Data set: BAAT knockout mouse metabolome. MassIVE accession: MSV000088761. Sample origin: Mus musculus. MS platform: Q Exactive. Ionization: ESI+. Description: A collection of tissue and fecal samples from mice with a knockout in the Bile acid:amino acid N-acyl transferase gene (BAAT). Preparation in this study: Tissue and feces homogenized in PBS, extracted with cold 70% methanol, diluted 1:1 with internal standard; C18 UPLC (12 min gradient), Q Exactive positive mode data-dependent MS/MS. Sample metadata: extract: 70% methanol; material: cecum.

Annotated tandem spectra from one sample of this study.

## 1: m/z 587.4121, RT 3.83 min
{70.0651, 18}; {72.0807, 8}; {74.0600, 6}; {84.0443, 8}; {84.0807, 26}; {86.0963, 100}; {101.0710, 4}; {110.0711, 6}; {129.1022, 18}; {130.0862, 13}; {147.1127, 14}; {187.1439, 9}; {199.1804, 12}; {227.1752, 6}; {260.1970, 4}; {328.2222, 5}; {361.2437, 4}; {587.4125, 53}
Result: Likely formula C28H54N6O7 ([M+H]+, ion C28H55N6O7+). Likely class: Carboxylic acids and derivatives. (p = 0.95).
Annotated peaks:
587.4125 C28H55N6O7+ precursor
361.2437 C16H33N4O5+
328.2222 C16H30N3O4+
260.1970 C12H26N3O3+
227.1752 C12H23N2O2+
199.1804 C11H23N2O+
187.1439 C9H19N2O2+
147.1127 C6H15N2O2+
130.0862 C6H12NO2+
129.1022 C6H13N2O+
110.0711 C5H8N3+
101.0710 C4H9N2O+
86.0963 C5H12N+
84.0807 C5H10N+
84.0443 C4H6NO+
74.0600 C3H8NO+
72.0807 C4H10N+
70.0651 C4H8N+

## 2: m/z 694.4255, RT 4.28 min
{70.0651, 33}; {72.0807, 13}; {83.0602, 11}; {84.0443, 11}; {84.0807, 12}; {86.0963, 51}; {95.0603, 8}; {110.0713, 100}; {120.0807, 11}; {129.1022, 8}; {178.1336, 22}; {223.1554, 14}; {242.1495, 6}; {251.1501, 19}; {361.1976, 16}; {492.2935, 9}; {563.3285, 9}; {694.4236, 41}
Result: Likely formula C32H55N9O8 ([M+H]+, ion C32H56N9O8+). (p = 0.90).
Annotated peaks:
694.4236 C32H56N9O8+ precursor
563.3285 C26H43N8O6+
251.1501 C12H19N4O2+
242.1495 C11H20N3O3+
223.1554 C11H19N4O+
178.1336 C10H16N3+
129.1022 C6H13N2O+
120.0807 C8H10N+
110.0713 C5H8N3+
95.0603 C5H7N2+
86.0963 C5H12N+
84.0807 C5H10N+
84.0443 C4H6NO+
83.0602 C4H7N2+
72.0807 C4H10N+
70.0651 C4H8N+

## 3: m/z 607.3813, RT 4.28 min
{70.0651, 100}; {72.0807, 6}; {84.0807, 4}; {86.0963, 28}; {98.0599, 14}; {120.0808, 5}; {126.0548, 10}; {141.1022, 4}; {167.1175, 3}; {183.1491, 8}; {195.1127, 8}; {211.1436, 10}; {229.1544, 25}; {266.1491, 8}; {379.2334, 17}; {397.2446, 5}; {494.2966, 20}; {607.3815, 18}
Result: Likely formula C30H50N6O7 ([M+H]+, ion C30H51N6O7+). Likely class: Polypeptides. (p = 0.97).
Annotated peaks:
607.3815 C30H51N6O7+ precursor
494.2966 C24H40N5O6+
397.2446 C19H33N4O5+
379.2334 C19H31N4O4+
266.1491 C13H20N3O3+
229.1544 C11H21N2O3+
211.1436 C11H19N2O2+
195.1127 C10H15N2O2+
183.1491 C10H19N2O+
141.1022 C7H13N2O+
126.0548 C6H8NO2+
120.0808 C8H10N+
98.0599 C5H8NO+
86.0963 C5H12N+
84.0807 C5H10N+
72.0807 C4H10N+
70.0651 C4H8N+

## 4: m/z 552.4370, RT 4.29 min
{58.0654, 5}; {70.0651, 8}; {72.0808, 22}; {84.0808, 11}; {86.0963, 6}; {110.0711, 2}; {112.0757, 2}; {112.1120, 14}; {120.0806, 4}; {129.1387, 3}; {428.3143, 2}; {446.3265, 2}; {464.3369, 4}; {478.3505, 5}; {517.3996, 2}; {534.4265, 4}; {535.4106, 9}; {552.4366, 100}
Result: Likely formula C31H57N3O5 ([M+H]+, ion C31H58N3O5+). (p = 0.94).
Candidates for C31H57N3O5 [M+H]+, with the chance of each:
0.08 CC(CCC(=O)NCCCNCCCCN)C1CCC2C3C(O)C(O)C4CC(O)C(O)CC4(C)C3CCC12C (in silico)
0.05 CC(CCC(=O)NCCCNCCCCN)C1CCC2C3C(O)C(O)C4CC(O)CCC4(C)C3CC(O)C12C (in silico)
0.87 not listed
Annotated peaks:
552.4366 C31H58N3O5+ precursor
535.4106 C31H55N2O5+ (NH3 lost)
534.4265 C31H56N3O4+ (H2O lost)
517.3996 C31H53N2O4+ (H2O + NH3 lost)
478.3505 C28H48NO5+ (C3H10N2 lost)
464.3369 C27H46NO5+ (C4H12N2 lost)
129.1387 C7H17N2+
120.0806 C8H10N+
112.1120 C7H14N+
112.0757 C6H10NO+
110.0711 C5H8N3+
86.0963 C5H12N+
84.0808 C5H10N+
72.0808 C4H10N+
70.0651 C4H8N+
58.0654 C3H8N+

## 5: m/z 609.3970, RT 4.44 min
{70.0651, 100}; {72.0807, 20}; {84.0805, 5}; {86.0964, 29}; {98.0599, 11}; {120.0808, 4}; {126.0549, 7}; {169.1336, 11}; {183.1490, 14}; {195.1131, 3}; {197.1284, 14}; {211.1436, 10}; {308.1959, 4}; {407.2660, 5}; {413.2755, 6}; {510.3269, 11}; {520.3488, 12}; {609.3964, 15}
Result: Likely formula C30H52N6O7 ([M+H]+, ion C30H53N6O7+). Likely class: Polypeptides. (p = 0.99).
Candidates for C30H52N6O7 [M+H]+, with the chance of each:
0.10 CC(C)CC(NC(=O)C(CC(C)C)NC(=O)C1CCCN1C(=O)C1CCCN1C(=O)C(N)C(C)C)C(=O)NC(C)C(=O)O (in silico)
0.90 not listed
Annotated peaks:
609.3964 C30H53N6O7+ precursor
520.3488 C27H46N5O5+ (C3H7NO2 lost)
510.3269 C25H44N5O6+ (C5H9NO lost)
413.2755 C20H37N4O5+
407.2660 C21H35N4O4+
308.1959 C16H26N3O3+
211.1436 C11H19N2O2+
197.1284 C10H17N2O2+
183.1490 C10H19N2O+
169.1336 C9H17N2O+
126.0549 C6H8NO2+
98.0599 C5H8NO+
86.0964 C5H12N+
84.0805 C5H10N+
72.0807 C4H10N+
70.0651 C4H8N+

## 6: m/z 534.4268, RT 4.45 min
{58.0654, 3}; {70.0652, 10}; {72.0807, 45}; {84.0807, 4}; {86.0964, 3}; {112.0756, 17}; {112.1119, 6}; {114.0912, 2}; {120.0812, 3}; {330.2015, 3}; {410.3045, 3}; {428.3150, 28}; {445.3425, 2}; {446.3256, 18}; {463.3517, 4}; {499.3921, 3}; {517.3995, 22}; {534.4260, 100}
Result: Level 3: related to the [M+H]+ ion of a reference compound, CC(CCC(=O)NCCCNCCCCN)C1CCC2C3C(O)CC4CC(O)CCC4(C)C3CCC12C, with +O -H2 (+13.9793 Da). That gives C31H55N3O4 ([M+H]+). Treat the relationship as a lead only.
Annotated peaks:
534.4260 C31H56N3O4+ precursor
517.3995 C31H53N2O4+ (NH3 lost)
446.3256 C27H44NO4+ (C4H12N2 lost)
445.3425 C27H45N2O3+ (C4H11NO lost)
114.0912 C6H12NO+
112.1119 C7H14N+
112.0756 C6H10NO+
84.0807 C5H10N+
72.0807 C4H10N+
58.0654 C3H8N+

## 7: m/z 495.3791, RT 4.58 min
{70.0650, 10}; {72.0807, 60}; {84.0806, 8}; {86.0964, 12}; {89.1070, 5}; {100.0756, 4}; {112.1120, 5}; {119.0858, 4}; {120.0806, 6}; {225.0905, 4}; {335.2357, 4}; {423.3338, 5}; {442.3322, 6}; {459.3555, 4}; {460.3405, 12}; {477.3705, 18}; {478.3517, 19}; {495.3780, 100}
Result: Ion formula C28H51N2O5+; adduct and structure open. Likely class: Steroids and steroid derivatives. (p = 0.99).
Annotated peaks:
495.3780 C28H51N2O5+ precursor
478.3517 C28H48NO5+ (NH3 lost)
460.3405 C28H46NO4+ (H2O + NH3 lost)
442.3322 C28H44NO3+ (2 H2O + NH3 lost)
225.0905 C15H13O2+
120.0806 C8H10N+
119.0858 C9H11+
112.1120 C7H14N+
100.0756 C5H10NO+
89.1070 C4H13N2+
86.0964 C5H12N+
84.0806 C5H10N+
72.0807 C4H10N+
70.0650 C4H8N+

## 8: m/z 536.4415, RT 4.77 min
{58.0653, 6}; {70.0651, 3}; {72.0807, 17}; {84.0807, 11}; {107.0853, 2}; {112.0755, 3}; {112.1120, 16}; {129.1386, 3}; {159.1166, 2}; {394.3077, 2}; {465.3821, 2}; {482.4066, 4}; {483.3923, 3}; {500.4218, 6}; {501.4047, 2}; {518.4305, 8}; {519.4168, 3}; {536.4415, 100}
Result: Likely formula C31H57N3O4 ([M+H]+, ion C31H58N3O4+). (p = 0.92).
Annotated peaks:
536.4415 C31H58N3O4+ precursor
519.4168 C31H55N2O4+ (NH3 lost)
518.4305 C31H56N3O3+ (H2O lost)
501.4047 C31H53N2O3+ (H2O + NH3 lost)
500.4218 C31H54N3O2+ (2 H2O lost)
483.3923 C31H51N2O2+ (2 H2O + NH3 lost)
465.3821 C31H49N2O+ (H9NO3 lost)
159.1166 C12H15+
129.1386 C7H17N2+
112.1120 C7H14N+
112.0755 C6H10NO+
107.0853 C8H11+
84.0807 C5H10N+
72.0807 C4H10N+
70.0651 C4H8N+
58.0653 C3H8N+

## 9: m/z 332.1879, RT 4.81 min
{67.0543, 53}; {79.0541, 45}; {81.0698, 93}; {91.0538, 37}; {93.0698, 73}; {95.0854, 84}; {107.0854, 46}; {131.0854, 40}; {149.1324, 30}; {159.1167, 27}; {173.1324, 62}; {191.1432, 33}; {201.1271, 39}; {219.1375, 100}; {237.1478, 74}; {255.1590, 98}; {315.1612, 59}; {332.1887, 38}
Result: Ion formula C16H30NO4S+; adduct and structure open. (p = 0.90).
Annotated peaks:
332.1887 C16H30NO4S+ precursor
315.1612 C16H27O4S+ (NH3 lost)
255.1590 C14H23O4+ (C2H7NS lost)
237.1478 C14H21O3+ (C2H9NOS lost)
219.1375 C14H19O2+
201.1271 C14H17O+
191.1432 C13H19O+
173.1324 C13H17+
159.1167 C12H15+
149.1324 C11H17+
131.0854 C10H11+
107.0854 C8H11+
95.0854 C7H11+
93.0698 C7H9+
91.0538 C7H7+
81.0698 C6H9+
79.0541 C6H7+
67.0543 C5H7+

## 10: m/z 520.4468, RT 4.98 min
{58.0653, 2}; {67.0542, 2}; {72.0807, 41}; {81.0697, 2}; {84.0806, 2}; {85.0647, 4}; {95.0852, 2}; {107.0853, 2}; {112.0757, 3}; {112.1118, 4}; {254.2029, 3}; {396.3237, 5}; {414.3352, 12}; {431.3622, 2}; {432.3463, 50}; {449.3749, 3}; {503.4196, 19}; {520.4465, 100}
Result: Likely formula C31H57N3O3 ([M+H]+, ion C31H58N3O3+). Likely class: Steroids and steroid derivatives. (p = 0.95).
Candidates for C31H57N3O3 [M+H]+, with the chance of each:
0.13 CC(CCC(=O)NCCCNCCCCN)C1CCC2C3CC(O)C4CC(O)CCC4(C)C3CCC12C (in silico)
0.06 CC(CCC(=O)NCCCCNCCCN)C1CCC2C3CCC4CC(O)CCC4(C)C3CC(O)C12C (in silico)
0.03 CC(CCC(=O)NCCCNCCCCN)C1CCC2C3C(O)CC4CC(O)CCC4(C)C3CCC12C (in silico)
0.78 not listed
Annotated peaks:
520.4465 C31H58N3O3+ precursor
503.4196 C31H55N2O3+ (NH3 lost)
449.3749 C27H49N2O3+ (C4H9N lost)
432.3463 C27H46NO3+ (C4H12N2 lost)
112.1118 C7H14N+
112.0757 C6H10NO+
85.0647 C5H9O+
84.0806 C5H10N+
72.0807 C4H10N+
58.0653 C3H8N+

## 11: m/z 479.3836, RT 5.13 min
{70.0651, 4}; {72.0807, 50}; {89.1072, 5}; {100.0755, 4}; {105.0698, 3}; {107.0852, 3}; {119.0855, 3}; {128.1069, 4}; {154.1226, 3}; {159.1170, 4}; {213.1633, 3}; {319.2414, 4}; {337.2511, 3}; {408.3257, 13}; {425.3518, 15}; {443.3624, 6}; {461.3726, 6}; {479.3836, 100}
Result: Level 2: Putrescine-CA | C28H50N2O4 | [M+H]+ | CC(CCC(=O)NCCCCN)C1CCC2C3C(O)CC4CC(O)CCC4(C)C3CC(O)C12C A positional isomer or stereoisomer could give the same spectrum.
Annotated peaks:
479.3836 C28H51N2O4+ precursor
461.3726 C28H49N2O3+ (H2O lost)
443.3624 C28H47N2O2+ (2 H2O lost)
425.3518 C28H45N2O+ (3 H2O lost)
408.3257 C28H42NO+ (H9NO3 lost)
213.1633 C16H21+
159.1170 C12H15+
154.1226 C9H16NO+
128.1069 C7H14NO+
119.0855 C9H11+
107.0852 C8H11+
105.0698 C8H9+
100.0755 C5H10NO+
89.1072 C4H13N2+ (piece *NCCCCN)
72.0807 C4H10N+ (piece *CCCCN)

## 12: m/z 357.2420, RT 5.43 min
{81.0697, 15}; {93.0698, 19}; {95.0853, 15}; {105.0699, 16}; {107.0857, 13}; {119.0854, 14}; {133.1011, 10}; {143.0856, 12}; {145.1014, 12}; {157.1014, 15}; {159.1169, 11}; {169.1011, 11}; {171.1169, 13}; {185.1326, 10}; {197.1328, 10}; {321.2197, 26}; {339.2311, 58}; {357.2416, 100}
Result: Ion formula C23H33O3+; adduct and structure open. Likely class: Steroids and steroid derivatives. (p = 0.99).
Annotated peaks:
357.2416 C23H33O3+ precursor
339.2311 C23H31O2+ (H2O lost)
197.1328 C15H17+
185.1326 C14H17+
171.1169 C13H15+
169.1011 C13H13+
159.1169 C12H15+
157.1014 C12H13+
145.1014 C11H13+
143.0856 C11H11+
133.1011 C10H13+
119.0854 C9H11+
107.0857 C8H11+
105.0699 C8H9+
95.0853 C7H11+
93.0698 C7H9+
81.0697 C6H9+
